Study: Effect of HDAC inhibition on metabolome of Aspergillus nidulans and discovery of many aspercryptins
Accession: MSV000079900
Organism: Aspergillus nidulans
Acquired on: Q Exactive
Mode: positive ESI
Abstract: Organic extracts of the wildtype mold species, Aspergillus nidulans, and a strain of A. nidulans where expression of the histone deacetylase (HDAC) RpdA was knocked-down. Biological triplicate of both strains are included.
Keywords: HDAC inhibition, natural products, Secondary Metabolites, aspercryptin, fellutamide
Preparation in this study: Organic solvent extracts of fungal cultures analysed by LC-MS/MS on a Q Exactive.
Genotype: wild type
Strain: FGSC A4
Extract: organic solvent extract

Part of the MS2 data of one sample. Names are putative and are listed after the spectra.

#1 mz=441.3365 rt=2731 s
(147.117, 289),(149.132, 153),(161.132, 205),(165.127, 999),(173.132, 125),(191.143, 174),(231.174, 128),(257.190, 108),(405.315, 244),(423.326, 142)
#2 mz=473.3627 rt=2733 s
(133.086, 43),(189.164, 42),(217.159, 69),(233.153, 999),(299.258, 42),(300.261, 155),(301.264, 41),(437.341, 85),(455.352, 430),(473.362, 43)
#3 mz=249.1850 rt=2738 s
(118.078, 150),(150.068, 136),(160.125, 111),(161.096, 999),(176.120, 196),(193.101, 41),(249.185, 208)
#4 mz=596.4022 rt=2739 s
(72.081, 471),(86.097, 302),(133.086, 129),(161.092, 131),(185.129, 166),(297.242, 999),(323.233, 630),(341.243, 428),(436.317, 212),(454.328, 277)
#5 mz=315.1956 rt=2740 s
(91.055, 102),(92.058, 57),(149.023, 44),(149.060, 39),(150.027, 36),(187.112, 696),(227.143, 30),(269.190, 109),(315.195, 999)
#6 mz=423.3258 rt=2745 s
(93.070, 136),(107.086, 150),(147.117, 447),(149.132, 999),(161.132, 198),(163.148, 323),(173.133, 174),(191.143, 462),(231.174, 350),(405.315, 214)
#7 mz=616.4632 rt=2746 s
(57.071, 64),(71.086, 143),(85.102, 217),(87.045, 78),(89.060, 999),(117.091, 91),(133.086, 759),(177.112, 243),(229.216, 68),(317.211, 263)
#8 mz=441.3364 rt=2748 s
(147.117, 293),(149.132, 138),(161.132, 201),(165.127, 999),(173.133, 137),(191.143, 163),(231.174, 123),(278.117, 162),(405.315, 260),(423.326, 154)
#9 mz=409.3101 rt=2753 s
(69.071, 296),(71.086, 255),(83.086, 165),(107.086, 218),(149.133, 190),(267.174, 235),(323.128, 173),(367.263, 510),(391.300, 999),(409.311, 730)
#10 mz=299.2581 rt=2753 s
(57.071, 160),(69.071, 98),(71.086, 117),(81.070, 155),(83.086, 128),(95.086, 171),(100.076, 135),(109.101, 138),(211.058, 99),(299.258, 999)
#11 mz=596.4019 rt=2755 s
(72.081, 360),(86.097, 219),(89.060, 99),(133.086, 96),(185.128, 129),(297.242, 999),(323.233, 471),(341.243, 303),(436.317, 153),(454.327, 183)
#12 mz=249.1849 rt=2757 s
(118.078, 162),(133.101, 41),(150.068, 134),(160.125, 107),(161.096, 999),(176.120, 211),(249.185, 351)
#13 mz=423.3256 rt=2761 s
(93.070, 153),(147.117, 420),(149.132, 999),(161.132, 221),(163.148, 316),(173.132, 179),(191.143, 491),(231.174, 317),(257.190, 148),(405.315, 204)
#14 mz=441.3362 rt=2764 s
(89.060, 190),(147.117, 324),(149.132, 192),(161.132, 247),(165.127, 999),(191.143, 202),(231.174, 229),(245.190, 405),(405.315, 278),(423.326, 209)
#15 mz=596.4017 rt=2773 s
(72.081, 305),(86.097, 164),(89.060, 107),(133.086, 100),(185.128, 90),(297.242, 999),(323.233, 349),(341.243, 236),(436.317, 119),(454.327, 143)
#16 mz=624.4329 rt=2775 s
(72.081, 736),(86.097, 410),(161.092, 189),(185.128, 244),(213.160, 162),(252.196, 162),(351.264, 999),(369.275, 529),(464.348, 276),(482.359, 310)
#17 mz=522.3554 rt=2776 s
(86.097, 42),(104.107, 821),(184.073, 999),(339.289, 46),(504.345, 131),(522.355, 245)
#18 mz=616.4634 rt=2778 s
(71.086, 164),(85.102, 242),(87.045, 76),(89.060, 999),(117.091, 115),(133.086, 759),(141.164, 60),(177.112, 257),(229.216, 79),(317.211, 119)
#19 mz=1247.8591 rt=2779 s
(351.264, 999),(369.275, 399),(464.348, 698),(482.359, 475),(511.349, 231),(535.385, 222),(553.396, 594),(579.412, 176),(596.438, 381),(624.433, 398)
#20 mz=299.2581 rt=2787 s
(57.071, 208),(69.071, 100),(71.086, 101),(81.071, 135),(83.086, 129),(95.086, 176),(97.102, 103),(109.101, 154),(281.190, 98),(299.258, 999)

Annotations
1 (441.3365): The ion is C29H45O3+.
2 (473.3627): The ion is C30H49O4+.
3 (249.1850): The ion is C16H25O2+.
4 (596.4022): Ion C30H54N5O7+, likely [M+H]+ of C30H53N5O7; structure open. Likely class: Peptidomimetics.
5 (315.1956): Formula C20H26O3, ion [M+H]+. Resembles 1,4a-dimethyl-9-oxo-7-propan-2-yl-3,4,10,10a-tetrahydro-2H-phenanthrene-1-carboxylic acid (CC(C)c1ccc2c(c1)C(=O)CC1C(C)(C(=O)O)CCCC21C) but not peak for peak; possibly an isomer. Belongs to Prenol lipids.
6 (423.3258): The ion is C29H43O2+.
7 (616.4632): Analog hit: Polidocanol | CCCCCCCCCCCCOCCOCCOCCOCCOCCOCCOCCOCCOCCO | [M+NH4]+ | delta +15.9949 | +O. Ion C30H66NO11+, neutral C30H62O11. Reads as an extra oxygen (hydroxylated or oxidized form). The formula is firmer than the structure.
8 (441.3364): The ion is C29H45O3+.
9 (409.3101): The ion is C28H41O2+.
10 (299.2581): The ion is C18H35O3+.
11 (596.4019): Ion C30H54N5O7+, likely [M+H]+ of C30H53N5O7; structure open. Likely class: Peptidomimetics.
12 (249.1849): The ion is C16H25O2+.
13 (423.3256): The ion is C29H43O2+.
14 (441.3362): The ion is C29H45O3+.
15 (596.4017): Ion C30H54N5O7+, likely [M+H]+ of C30H53N5O7; structure open. Likely class: Peptidomimetics.
16 (624.4329): The ion is C32H58N5O7+. Likely class: Peptidomimetics.
17 (522.3554): Level 3: LPC 18:1 | C26H52NO7P | [M+H]+.
18 (616.4634): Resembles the [M+NH4]+ spectrum of Polidocanol (CCCCCCCCCCCCOCCOCCOCCOCCOCCOCCOCCOCCOCCO, m/z 600.4681); the precursor differs by +O. That gives C30H62O11 ([M+NH4]+). Reads as an extra oxygen (hydroxylated or oxidized form). Treat the relationship as a lead only.
19 (1247.8591): The ion is C64H115N10O14+. Likely class: Peptidomimetics.
Candidates for C32H57N5O7 [2M+H]+, with the chance of each: emericellamide F, CCCCCCCCC(C)C1CC(=O)NCC(=O)NC(C(C)C)C(=O)NC(CC(C)C)C(=O)NC(C)C(=O)NC(C)C(=O)O1 14%; emericellamide E, CCCCCCCCCC1OC(=O)C(C)NC(=O)C(C)NC(=O)C(CC(C)C)NC(=O)C(C(C)C)NC(=O)CNC(=O)C1C 3%; other 83%
20 (299.2581): The ion is C18H35O3+.
